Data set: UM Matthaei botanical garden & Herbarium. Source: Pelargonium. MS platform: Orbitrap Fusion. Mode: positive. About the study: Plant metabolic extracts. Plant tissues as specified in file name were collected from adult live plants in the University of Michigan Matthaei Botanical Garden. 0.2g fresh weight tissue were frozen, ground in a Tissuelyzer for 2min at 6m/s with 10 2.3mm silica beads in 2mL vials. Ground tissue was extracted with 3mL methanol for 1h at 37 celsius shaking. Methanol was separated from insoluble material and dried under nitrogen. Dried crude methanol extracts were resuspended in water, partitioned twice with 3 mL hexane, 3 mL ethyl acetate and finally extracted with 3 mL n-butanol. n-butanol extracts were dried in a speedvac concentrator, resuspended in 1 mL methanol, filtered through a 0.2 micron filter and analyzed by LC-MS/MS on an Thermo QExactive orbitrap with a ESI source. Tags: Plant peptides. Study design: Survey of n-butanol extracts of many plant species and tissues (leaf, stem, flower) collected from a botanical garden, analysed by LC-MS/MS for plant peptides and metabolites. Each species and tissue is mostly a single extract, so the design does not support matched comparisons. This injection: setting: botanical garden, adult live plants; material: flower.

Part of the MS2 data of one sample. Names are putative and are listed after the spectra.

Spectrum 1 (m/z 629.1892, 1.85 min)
(107.879,4) (145.146,3) (225.114,3) (307.099,33) [C10H20NaO9+] (345.079,7) [C12H18NaO10+] (439.141,33) [C15H28NaO13+ loss of C7H10O6] (481.149,5) (506.376,3) (553.483,4) (629.189,100) [C22H38NaO19+ precursor]
Spectrum 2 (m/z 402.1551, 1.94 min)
(70.066,100) [C4H8N+] (139.039,7) [C7H7O3+] (177.054,42) [C10H9O3+] (181.049,4) [C9H9O4+] (234.112,7) [C13H16NO3+ loss of C8H8O4] (345.096,29) [C18H17O7+ loss of C3H7N] (402.154,70) [C21H24NO7+ precursor]
Spectrum 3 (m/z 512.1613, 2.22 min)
(85.029,16) [C4H5O2+] (97.029,6) [C5H5O2+] (109.029,4) [C6H5O2+] (127.039,17) [C6H7O3+] (145.049,13) [C6H9O4+] (153.018,26) [C7H5O4+] (171.029,100) [C7H7O5+] (315.070,18) [C13H15O9+ loss of C6H15NO6]
Spectrum 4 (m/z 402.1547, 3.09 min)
(70.066,100) [C4H8N+] (139.039,5) [C7H7O3+] (177.054,44) [C10H9O3+] (234.113,7) [C13H16NO3+ loss of C8H8O4] (345.096,29) [C18H17O7+ loss of C3H7N] (402.154,78) [C21H24NO7+ precursor]
Spectrum 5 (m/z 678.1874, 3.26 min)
(127.039,5) [C6H7O3+] (139.039,11) [C7H7O3+] (153.018,49) [C7H5O4+] (167.034,100) [C8H7O4+] (171.029,90) [C7H7O5+] (337.307,5)
Spectrum 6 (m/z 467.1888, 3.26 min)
(153.018,24) [C7H5O4+] (287.125,8) [C15H20NaO4+ loss of C6H12O6] (305.135,100) [C15H22NaO5+ loss of C6H10O5] (467.188,96) [C21H32NaO10+ precursor]
Spectrum 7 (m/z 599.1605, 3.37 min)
(73.029,24) [C3H5O2+] (85.029,10) [C4H5O2+] (153.018,31) [C7H5O4+] (195.029,23) [C9H7O5+] (249.039,13) [C12H9O6+] (259.060,37) [C14H11O5+] (287.054,27) [C15H11O6+] (305.065,100) [C15H13O7+] (371.076,13) [C19H15O8+] (401.087,10) [C20H17O9+ loss of C6H14O7]
Spectrum 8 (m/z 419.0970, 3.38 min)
(123.044,76) [C7H7O2+] (219.028,44) [C11H7O5+] (249.039,69) [C12H9O6+ loss of C8H10O4] (267.049,36) (325.070,100) [C18H13O6+ loss of C2H6O4] (353.065,28) [C19H13O7+ loss of CH6O3] (355.080,48) [C19H15O7+ loss of CH2O2 + H2O] (371.075,77) [C19H15O8+ loss of CH4O2] (383.075,39) [C20H15O8+ loss of 2 H2O] (401.085,36) [C20H17O9+ loss of H2O]
Spectrum 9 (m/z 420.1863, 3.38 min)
(85.029,8) [C4H5O2+] (137.060,51) [C8H9O2+] (145.049,5) (163.075,33) [C10H11O2+] (177.091,5) [C11H13O2+] (205.086,61) [C12H13O3+] (223.096,100) [C12H15O4+ loss of C6H15NO6] (241.107,25) [C12H17O5+ loss of C6H13NO5]
Spectrum 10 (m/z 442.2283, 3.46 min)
(73.029,16) [C3H5O2+] (85.029,9) [C4H5O2+] (95.086,20) [C7H11+] (97.029,10) [C5H5O2+] (113.096,100) [C7H13O+] (115.039,10) [C5H7O3+] (127.039,4) [C6H7O3+] (131.107,8) [C7H15O2+] (133.050,11) [C5H9O4+] (145.049,11) [C6H9O4+]
Spectrum 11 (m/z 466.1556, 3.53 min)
(85.029,4) [C4H5O2+] (97.029,5) [C5H5O2+] (127.039,6) [C6H7O3+] (153.018,100) [C7H5O4+] (171.029,30) [C7H7O5+] (297.061,26) (315.070,36) [C13H15O9+ loss of C5H13NO4] (337.273,5) (337.308,6)
Spectrum 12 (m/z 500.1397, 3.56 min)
(97.029,4) [C5H5O2+] (127.039,6) [C6H7O3+] (153.018,100) [C7H5O4+] (171.029,27) [C7H7O5+] (297.060,30) [C13H13O8+] (315.071,24) [C13H15O9+ loss of C8H11NO4]

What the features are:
1 (629.1892): C22H38NaO19+; most likely C22H38O19 as [M+Na]+. No structure assigned.
Candidates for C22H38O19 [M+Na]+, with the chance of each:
COC1C(C(=O)O)OC(OC2C(OC3COC(OC(CO)C(O)C(O)CO)C(O)C3O)OCC(O)C2O)C(O)C1O 45%
other 55%
2 (402.1551): Tentative composition C21H24NO7+.
3 (512.1613): Level 3: related to the [M+NH4]+ ion of Fructofuranosyl 6-O-(4-hydroxybenzoyl)-alpha-D-glucopyranoside, O=C(OCC1OC(OC2(CO)OC(CO)C(O)C2O)C(O)C(O)C1O)c1ccc(O)cc1, with +O2 (+31.9898 Da). So [M+NH4]+ of C19H26O15. The formula is firmer than the structure.
4 (402.1547): Tentative composition C21H24NO7+.
5 (678.1874): C27H36NO19+; most likely C27H32O19 as [M+NH4]+. No structure assigned. Likely class: Tannins.
6 (467.1888): C21H32NaO10+; most likely C21H32O10 as [M+Na]+. No structure assigned.
7 (599.1605): C26H31O16+; most likely C26H30O16 as [M+H]+. No structure assigned.
Candidates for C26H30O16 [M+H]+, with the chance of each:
O=C1c2c(O)cc(O)cc2OC(c2ccc(O)c(O)c2)C1OC1OC(COC2OCC(O)C(O)C2O)C(O)C(O)C1O 30%
O=C1c2c(O)cc(OC3OC(COC4OCC(O)C(O)C4O)C(O)C(O)C3O)cc2OC(c2ccc(O)c(O)c2)C1O (in silico) 3%
other 67%
8 (419.0970): The ion is C20H19O10+.
9 (420.1863): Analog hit: Benzenepentanoic acid, beta-(hexopyranosyloxy)- | O=C(O)CC(CCc1ccccc1)OC1OC(CO)C(O)C(O)C1O | [M+NH4]+ | delta +46.0055 | +CH2O2. Ion C18H30NO10+, neutral C18H26O10. The link is tentative.
10 (442.2283): C18H36NO11+; most likely C18H32O11 as [M+NH4]+. No structure assigned. Likely class: Fatty Acyls.
11 (466.1556): C18H28NO13+; most likely C18H24O13 as [M+NH4]+. No structure assigned.
12 (500.1397): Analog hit: a known compound | COc1cc(C(=O)O)ccc1OC1OC(COC(=O)c2ccc(O)c(O)c2)C(O)C(O)C1O | [M+NH4]+ | delta +15.9949 | +O. That gives C21H22O13 ([M+NH4]+). Most simply an extra oxygen (hydroxylated or oxidized form), position undetermined.
